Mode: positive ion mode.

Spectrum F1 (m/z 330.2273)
++++ [> 70 %]: m/z 116.107 [C6H14NO+]
+++ [30–70 %]: m/z 330.227 [precursor]
++ [10–30 %]: m/z 76.076 [C3H10NO+], 123.117 [C9H15+]
+ [≤ 10 %]: m/z 81.070 [C6H9+], 84.081, 115.040, 142.123
What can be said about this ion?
Likely formula C17H31NO5 ([M+H]+, ion C17H32NO5+). Class: Fatty Acyls. Confidence 0.97. RT 2.6 min.
Possible structures for C17H31NO5 [M+H]+ (probability): 0.09 COCCN1C(C)(C)CC(OC(=O)CCCC(=O)O)CC1(C)C (in silico); 0.06 COCCN1C(C)(C)CC(OC(=O)CCC(=O)OC)CC1(C)C (in silico); 0.85 not listed

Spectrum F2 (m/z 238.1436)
++++ [> 70 %]: m/z 220.133 [C13H18NO2+], 238.143 [precursor]
++ [10–30 %]: m/z 84.960, 192.138 [C12H18NO+]
+ [≤ 10 %]: m/z 61.930, 214.915, 221.135
Best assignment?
Likely formula C13H19NO3 ([M+H]+, ion C13H20NO3+). Confidence 0.81. RT 2.6 min.

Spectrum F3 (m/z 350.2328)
++++ [> 70 %]: m/z 350.233 [precursor]
++ [10–30 %]: m/z 318.206 [C19H28NO3+], 332.223 [C20H30NO3+]
+ [≤ 10 %]: m/z 51.996, 162.164, 300.195 [C19H26NO2+], 303.353
Best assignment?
Likely formula C20H31NO4 ([M+H]+, ion C20H32NO4+). Confidence 0.86. RT 3.8 min.

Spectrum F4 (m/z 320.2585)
++++ [> 70 %]: m/z 320.259 [precursor]
+++ [30–70 %]: m/z 302.247 [C20H32NO+]
+ [≤ 10 %]: m/z 93.063, 274.853
Which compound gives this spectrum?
Ion formula C20H34NO2+; adduct and structure open. Confidence 1.00. RT 4.8 min.

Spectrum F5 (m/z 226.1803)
++++ [> 70 %]: m/z 180.175 [C12H22N+], 226.180 [precursor]
+++ [30–70 %]: m/z 81.070 [C6H9+], 83.086 [C6H11+], 91.054 [C7H7+], 95.086 [C7H11+], 163.148 [C12H19+]
++ [10–30 %]: m/z 67.055 [C5H7+], 93.070 [C7H9+], 97.101 [C7H13+], 107.085 [C8H11+], 121.101 [C9H13+], 162.007, 173.132 [C13H17+], 208.170 [C13H22NO+]
+ [≤ 10 %]: m/z 57.070 [C4H9+], 69.070 [C5H9+], 71.049 [C4H7O+], 77.083, 84.960, 97.065 [C6H9O+], 109.101 [C8H13+], 111.080 [C7H11O+], 124.112 [C8H14N+], 125.097 [C8H13O+], 143.998, 181.159 [C12H21O+], 198.184 [C12H24NO+]
Which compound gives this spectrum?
Ion formula C13H24NO2+; adduct and structure open. Confidence 1.00. RT 5.1 min.
Possible structures (probability): 0.07 13-amino-13-oxotridecanoic acid, NC(=O)CCCCCCCCCCCC(=O)O as [M+H-H2O]+ (in silico); 0.04 12-cyanododecanoic acid, N#CCCCCCCCCCCCC(=O)O as [M+H]+; 0.89 not listed

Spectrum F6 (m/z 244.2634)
++++ [> 70 %]: m/z 244.264 [precursor]
++ [10–30 %]: m/z 57.070 [C4H9+], 62.061 [C2H8NO+], 71.086 [C5H11+]
+ [≤ 10 %]: m/z 50.955, 85.101 [C6H13+]
Which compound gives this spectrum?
Likely formula C15H33NO ([M+H]+, ion C15H34NO+). Confidence 0.99. RT 5.3 min.
Possible structures for C15H33NO [M+H]+ (probability): 0.16 2-(tridecan-2-ylamino)ethanol, CCCCCCCCCCCC(C)NCCO; 0.84 not listed

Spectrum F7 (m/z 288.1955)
++++ [> 70 %]: m/z 288.196 [precursor]
++ [10–30 %]: m/z 148.112 [C10H14N+], 216.139 [C14H18NO+], 270.185 [C18H24NO+]
+ [≤ 10 %]: m/z 65.041, 90.976, 211.167, 224.897, 242.905
Best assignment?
Ion formula C18H26NO2+; adduct and structure open. Confidence 0.90. RT 5.5 min.

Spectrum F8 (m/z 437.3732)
++++ [> 70 %]: m/z 193.122 [C12H17O2+]
++ [10–30 %]: m/z 81.070 [C6H9+], 402.336 [C26H44NO2+], 420.348 [C26H46NO3+]
+ [≤ 10 %]: m/z 69.034 [C4H5O+], 93.010, 95.086 [C7H11+], 107.085 [C8H11+], 145.101 [C11H13+], 383.274, 385.310, 437.376 [precursor]
What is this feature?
Ion formula probably C26H49N2O3+. Confidence 0.79. RT 6.3 min.

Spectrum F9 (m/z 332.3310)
++++ [> 70 %]: m/z 332.331 [precursor]
+++ [30–70 %]: m/z 91.054 [C7H7+]
++ [10–30 %]: m/z 58.066 [C3H8N+], 240.268 [C16H34N+]
+ [≤ 10 %]: m/z 50.953, 57.070 [C4H9+], 69.878, 80.948, 135.951, 171.951, 217.907
What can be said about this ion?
[M]+ of C23H42N: Benzyl-dimethyl-tetradecylammonium, CCCCCCCCCCCCCC[N+](C)(C)Cc1ccccc1, or an isomer much like it. Class: Benzene and substituted derivatives. Confidence 0.94. RT 7.1 min.
Possible structures for C23H42N [M]+ (probability): 0.94 Benzyl-dimethyl-tetradecylammonium, CCCCCCCCCCCCCC[N+](C)(C)Cc1ccccc1; 0.06 not listed

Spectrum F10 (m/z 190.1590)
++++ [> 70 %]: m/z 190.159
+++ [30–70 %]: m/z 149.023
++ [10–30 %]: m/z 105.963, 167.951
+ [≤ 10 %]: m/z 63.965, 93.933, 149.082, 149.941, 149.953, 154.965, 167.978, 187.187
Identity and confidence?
Unassigned. RT 7.5 min.

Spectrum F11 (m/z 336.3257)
++++ [> 70 %]: m/z 81.070 [C6H9+], 95.086 [C7H11+], 319.300 [C22H39O+]
+++ [30–70 %]: m/z 67.055 [C5H7+], 69.070 [C5H9+], 83.086 [C6H11+], 97.101 [C7H13+], 109.101 [C8H13+], 123.117 [C9H15+], 301.288 [C22H37+], 336.326 [precursor]
++ [10–30 %]: m/z 55.055 [C4H7+], 57.070 [C4H9+], 93.070 [C7H9+], 105.070 [C8H9+], 107.085 [C8H11+], 111.117 [C8H15+], 114.091 [C6H12NO+], 119.085 [C9H11+], 121.101 [C9H13+], 133.101 [C10H13+], 135.117 [C10H15+], 147.117 [C11H15+], 149.133 [C11H17+], 151.148 [C11H19+], 161.132 [C12H17+], 175.148 [C13H19+]
+ [≤ 10 %]: m/z 71.086 [C5H11+]
Annotation?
Ion formula C22H42NO+; adduct and structure open. Confidence 0.99. RT 7.7 min.

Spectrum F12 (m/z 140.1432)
++++ [> 70 %]: m/z 140.143 [precursor]
+++ [30–70 %]: m/z 83.086 [C6H11+]
++ [10–30 %]: m/z 84.081 [C5H10N+], 123.117 [C9H15+]
+ [≤ 10 %]: m/z 55.055 [C4H7+], 58.066 [C3H8N+], 81.070 [C6H9+], 116.972
Best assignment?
Ion formula C9H18N+; adduct and structure open. Confidence 1.00. RT 8.6 min.

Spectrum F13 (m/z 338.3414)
++++ [> 70 %]: m/z 338.342 [precursor]
+++ [30–70 %]: m/z 57.070 [C4H9+], 69.070 [C5H9+], 81.070 [C6H9+], 83.086 [C6H11+], 95.086 [C7H11+], 97.101 [C7H13+], 303.304 [C22H39+], 321.315 [C22H41O+]
++ [10–30 %]: m/z 55.055 [C4H7+], 71.086 [C5H11+], 85.101 [C6H13+], 109.101 [C8H13+], 111.117 [C8H15+], 121.101 [C9H13+], 135.117 [C10H15+]
+ [≤ 10 %]: m/z 67.054 [C5H7+], 97.065 [C6H9O+], 100.076 [C5H10NO+], 107.086 [C8H11+], 111.080 [C7H11O+], 114.091 [C6H12NO+], 125.096 [C8H13O+], 125.133 [C9H17+], 142.123 [C8H16NO+], 149.132 [C11H17+], 163.149 [C12H19+], 195.175
What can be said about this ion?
FA 22:1 amide, C22H43NO, [M+H]+ (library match). Compound class: fatty acid amide. RT 9.1 min.

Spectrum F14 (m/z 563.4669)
++++ [> 70 %]: m/z 209.117 [C12H17O3+]
+++ [30–70 %]: m/z 237.112 [C13H17O4+]
++ [10–30 %]: m/z 153.054 [C8H9O3+]
+ [≤ 10 %]: m/z 64.076, 109.953, 114.893, 263.989, 296.351
What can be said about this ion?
Ion formula C35H63O5+; adduct and structure open. Confidence 0.98. RT 10.4 min.

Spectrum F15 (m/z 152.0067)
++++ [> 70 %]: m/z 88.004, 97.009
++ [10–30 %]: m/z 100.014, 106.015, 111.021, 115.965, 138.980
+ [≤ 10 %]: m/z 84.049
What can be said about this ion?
No confident match or formula. RT 11.7 min.

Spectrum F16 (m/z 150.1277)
++++ [> 70 %]: m/z 150.128 [precursor]
+ [≤ 10 %]: m/z 68.050 [C4H6N+], 89.060, 108.055, 109.076, 121.088 [C8H11N+•], 122.071, 122.097 [C8H12N+], 123.055, 123.092, 133.077, 135.104 [C9H13N+•]
Which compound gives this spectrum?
Ion formula C10H16N+; adduct and structure open. Confidence 0.99. RT 11.7 min.

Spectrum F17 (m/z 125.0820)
++++ [> 70 %]: m/z 125.082 [precursor]
+++ [30–70 %]: m/z 83.061 [C4H7N2+]
++ [10–30 %]: m/z 107.060
+ [≤ 10 %]: m/z 69.045 [C3H5N2+], 84.045, 84.056 [C3H6N3+], 84.063, 84.081, 116.972
Best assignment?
Likely formula C5H8N4 ([M+H]+, ion C5H9N4+). Confidence 0.92. RT 11.8 min.
Possible structures for C5H8N4 [M+H]+ (probability): 0.22 4,6-dimethyl-1,3,5-triazin-2-amine, Cc1nc(C)nc(N)n1; 0.78 not listed

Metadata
Acquired on: Q Exactive
Method: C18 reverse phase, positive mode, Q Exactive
Run type: blank
Dataset: ONR Primary - Rat - plasma
Accession: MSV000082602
